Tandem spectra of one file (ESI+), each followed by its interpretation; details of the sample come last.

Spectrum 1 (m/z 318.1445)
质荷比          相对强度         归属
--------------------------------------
85.040       4            C3H5N2O+
115.050      4            C4H7N2O2+
130.064      8            C9H8N+
143.042      11
143.072      44
144.087      7
154.061      5            C6H8N3O2+
155.068      6
156.080      8
157.074      5
158.096      100          C11H12N+
167.069      20           C7H9N3O2+•
168.079      36           C9H12O3+•
170.097      8            C12H12N+
184.074      8
185.104      7
196.071      11           C8H10N3O3+
301.121      5            C16H17N2O4+ loss of NH3
What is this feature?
Likely formula C16H19N3O4 ([M+H]+, ion C16H20N3O4+). Likely class: Harmala alkaloids. Retention time: 251 s.
Possible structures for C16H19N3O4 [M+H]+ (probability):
  0.19 CC1NC(C(=O)NC(CO)C(=O)O)Cc2c1[nH]c1ccccc21 (in silico)
  0.81 something else

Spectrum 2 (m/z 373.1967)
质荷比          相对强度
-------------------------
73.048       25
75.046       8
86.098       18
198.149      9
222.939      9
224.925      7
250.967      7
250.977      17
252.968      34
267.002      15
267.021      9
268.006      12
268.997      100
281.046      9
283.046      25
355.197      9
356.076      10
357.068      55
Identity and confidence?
Unknown. Retention time: 687 s.

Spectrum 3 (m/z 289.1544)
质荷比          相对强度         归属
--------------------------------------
84.081       5            C5H10N+
128.059      10
143.071      14           C7H11O3+
144.081      100          C10H10N+
154.065      8            C11H8N+
155.071      8            C8H11O3+
167.073      10
168.081      7            C12H10N+
170.096      41           C12H12N+
172.112      8            C12H14N+
182.095      20           C10H14O3+•
188.108      12           C12H14NO+
198.088      13
254.152      5
260.126      37
271.176      5
272.125      13
289.157      10           C16H21N2O3+ precursor
Best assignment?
Likely formula C16H20N2O3 ([M+H]+, ion C16H21N2O3+). Retention time: 767 s.

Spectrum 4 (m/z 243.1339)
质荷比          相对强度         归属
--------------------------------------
56.053       11
69.071       22           C5H9+
84.046       100          C4H6NO+
85.026       2
86.097       81           C5H12N+
102.055      2
113.070      3
129.066      41           C5H9N2O2+
141.065      3
152.109      5
169.132      10
197.128      67           C10H17N2O2+ loss of CH2O2
225.123      17           C11H17N2O3+ loss of H2O
243.137      5            C11H19N2O4+ precursor
Identity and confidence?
Ion formula C11H19N2O4+; adduct and structure open. Retention time: 259 s.

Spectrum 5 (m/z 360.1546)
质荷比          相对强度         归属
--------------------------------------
84.044       5            C4H6NO+
130.058      13
143.072      30           C10H9N+•
144.076      11
156.080      7            C11H10N+
157.057      5
158.096      100          C11H12N+
167.075      10
168.079      28           C9H12O3+•
170.094      10
184.078      9
185.053      12
185.109      12           C12H13N2+
196.071      6            C8H10N3O3+
317.108      8
342.205      8
343.123      15
360.159      17           C18H22N3O5+ precursor
Which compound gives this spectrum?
Likely formula C18H21N3O5 ([M+H]+, ion C18H22N3O5+). Retention time: 358 s.
Possible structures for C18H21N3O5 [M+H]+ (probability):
  0.10 CC1NC(C(=O)NC(CCC(=O)O)C(=O)O)Cc2c1[nH]c1ccccc21 (in silico)
  0.90 something else

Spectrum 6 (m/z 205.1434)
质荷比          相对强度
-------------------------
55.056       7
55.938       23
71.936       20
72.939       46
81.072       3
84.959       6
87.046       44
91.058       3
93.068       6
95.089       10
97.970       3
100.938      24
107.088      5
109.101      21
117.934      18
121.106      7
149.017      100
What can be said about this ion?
No annotation. Retention time: 314 s.

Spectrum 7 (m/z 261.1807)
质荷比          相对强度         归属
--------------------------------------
56.052       10
74.062       23
86.097       36           C5H12N+
130.087      37           C6H12NO2+
143.073      33           C10H9N+•
144.080      100          C10H10N+
146.063      10
148.097      67           C6H14NO3+
154.064      17
156.080      15
158.079      13
167.072      13
168.082      21
169.090      10
170.095      39
180.080      14
188.070      13
188.106      17
Annotation?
Likely formula C12H24N2O4 ([M+H]+, ion C12H25N2O4+). Retention time: 372 s.

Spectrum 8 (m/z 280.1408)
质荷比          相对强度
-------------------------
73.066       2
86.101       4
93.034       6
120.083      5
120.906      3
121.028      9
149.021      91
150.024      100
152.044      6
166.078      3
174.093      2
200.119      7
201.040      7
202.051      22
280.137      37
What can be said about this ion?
Unknown. Retention time: 336 s.

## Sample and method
Source given for the study: vinegar
Acquired on: Agilent 5977B,  TripleTOF5600
Material: commercial vinegar
Data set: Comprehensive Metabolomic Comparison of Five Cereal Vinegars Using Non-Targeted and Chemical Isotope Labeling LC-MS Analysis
